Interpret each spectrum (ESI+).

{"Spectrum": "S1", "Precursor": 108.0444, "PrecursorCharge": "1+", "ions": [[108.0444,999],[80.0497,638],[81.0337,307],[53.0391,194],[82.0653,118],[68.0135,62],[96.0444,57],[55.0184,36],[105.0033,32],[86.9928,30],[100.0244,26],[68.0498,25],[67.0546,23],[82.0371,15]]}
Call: Composition C6H6NO+; not identified further. Elutes at 9.9 min.
Fragment ions: 53.0391 = C4H5+; 55.0184 = C3H3O+; 68.0135 = C3H2NO+; 80.0497 = C5H6N+; 81.0337 = C5H5O+; 108.0444 = precursor

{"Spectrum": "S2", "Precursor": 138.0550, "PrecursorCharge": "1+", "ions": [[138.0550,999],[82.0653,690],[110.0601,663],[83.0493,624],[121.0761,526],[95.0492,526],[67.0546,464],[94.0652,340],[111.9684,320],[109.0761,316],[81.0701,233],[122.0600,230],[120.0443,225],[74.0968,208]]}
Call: Composition C7H8NO2+; not identified further. Elutes at 9.8 min.
Fragment ions: 67.0546 = C5H7+; 82.0653 = C5H8N+; 83.0493 = C5H7O+; 94.0652 = C6H8N+; 95.0492 = C6H7O+; 110.0601 = C6H8NO+; 120.0443 = C7H6NO+; 138.0550 = precursor

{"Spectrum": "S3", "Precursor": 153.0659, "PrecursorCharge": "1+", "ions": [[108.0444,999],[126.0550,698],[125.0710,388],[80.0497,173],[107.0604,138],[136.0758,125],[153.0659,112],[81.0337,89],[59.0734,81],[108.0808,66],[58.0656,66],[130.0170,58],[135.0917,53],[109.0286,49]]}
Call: Likely formula C7H8N2O2 ([M+H]+, ion C7H9N2O2+). Elutes at 9.8 min.
Fragment ions: 80.0497 = C5H6N+; 81.0337 = C5H5O+; 107.0604 = C6H7N2+; 108.0444 = C6H6NO+; 109.0286 = C6H5O2+; 125.0710 = C6H9N2O+; 126.0550 = C6H8NO2+; 153.0659 = precursor

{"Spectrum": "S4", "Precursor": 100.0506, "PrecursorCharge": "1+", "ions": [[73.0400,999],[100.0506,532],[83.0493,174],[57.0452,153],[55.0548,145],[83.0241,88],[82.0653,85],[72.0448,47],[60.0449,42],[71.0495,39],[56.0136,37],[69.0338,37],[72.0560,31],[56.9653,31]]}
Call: Likely formula C3H5N3O ([M+H]+, ion C3H6N3O+). Elutes at 9.8 min.
Ranked candidates for C3H5N3O [M+H]+: cyanomethylurea, N#CCNC(N)=O 0.13; 5-amino-1H-imidazol-4-ol, Nc1[nH]cnc1O 0.07; N=C1OC(=N)C1N (in silico) 0.06; 4-amino-1,3-dihydroimidazol-2-one, Nc1c[nH]c(=O)[nH]1 0.05; 2,5-dihydro-1H-1,3,5-triazin-6-one, O=C1NC=NCN1 0.05; not listed 0.64
Fragment ions: 57.0452 = C2H5N2+; 60.0449 = C2H6NO+; 73.0400 = C2H5N2O+; 83.0241 = C3H3N2O+; 100.0506 = precursor

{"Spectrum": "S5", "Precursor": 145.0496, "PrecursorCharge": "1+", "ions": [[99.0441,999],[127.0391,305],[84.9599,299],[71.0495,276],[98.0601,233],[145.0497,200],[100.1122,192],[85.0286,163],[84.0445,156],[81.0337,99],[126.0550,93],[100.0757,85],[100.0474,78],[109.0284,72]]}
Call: Composition C6H9O4+; not identified further. Elutes at 9.9 min.
Fragment ions: 71.0495 = C4H7O+; 81.0337 = C5H5O+; 85.0286 = C4H5O2+; 99.0441 = C5H7O2+; 109.0284 = C6H5O2+; 127.0391 = C6H7O3+; 145.0497 = precursor

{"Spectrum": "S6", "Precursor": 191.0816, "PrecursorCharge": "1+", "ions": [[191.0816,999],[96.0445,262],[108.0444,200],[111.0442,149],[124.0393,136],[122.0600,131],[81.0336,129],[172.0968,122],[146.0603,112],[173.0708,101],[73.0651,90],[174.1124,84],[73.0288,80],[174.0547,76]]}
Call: Composition C10H11N2O2+; not identified further. Elutes at 9.9 min.
Fragment ions: 73.0288 = C3H5O2+; 81.0336 = C5H5O+; 96.0445 = C5H6NO+; 108.0444 = C6H6NO+; 111.0442 = C6H7O2+; 122.0600 = C7H8NO+; 124.0393 = C6H6NO2+; 146.0603 = C9H8NO+; 173.0708 = C10H9N2O+; 174.0547 = C10H8NO2+; 191.0816 = precursor

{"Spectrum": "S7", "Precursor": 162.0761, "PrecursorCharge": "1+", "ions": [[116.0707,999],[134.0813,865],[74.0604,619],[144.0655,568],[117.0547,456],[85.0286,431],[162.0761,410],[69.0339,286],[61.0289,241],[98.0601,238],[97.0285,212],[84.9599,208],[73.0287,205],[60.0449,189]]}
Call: Composition C6H12NO4+; not identified further. Elutes at 9.8 min.
Fragment ions: 60.0449 = C2H6NO+; 61.0289 = C2H5O2+; 69.0339 = C4H5O+; 73.0287 = C3H5O2+; 74.0604 = C3H8NO+; 85.0286 = C4H5O2+; 97.0285 = C5H5O2+; 98.0601 = C5H8NO+; 116.0707 = C5H10NO2+; 117.0547 = C5H9O3+; 134.0813 = C5H12NO3+; 144.0655 = C6H10NO3+; 162.0761 = precursor

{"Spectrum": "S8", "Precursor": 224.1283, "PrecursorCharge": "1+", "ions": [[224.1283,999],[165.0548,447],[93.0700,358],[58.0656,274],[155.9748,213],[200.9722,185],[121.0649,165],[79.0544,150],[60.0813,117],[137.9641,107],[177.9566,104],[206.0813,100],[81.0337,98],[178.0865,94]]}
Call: Composition C12H18NO3+; not identified further. Elutes at 9.9 min.
Fragment ions: 58.0656 = C3H8N+; 60.0813 = C3H10N+; 79.0544 = C6H7+; 81.0337 = C5H5O+; 93.0700 = C7H9+; 121.0649 = C8H9O+; 165.0548 = C9H9O3+; 178.0865 = C10H12NO2+; 224.1283 = precursor

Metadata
Organism: Homo sapiens
Acquired on: Q Exactive
This injection: material: human milk
Tags: Human milk, Breastmilk
Repository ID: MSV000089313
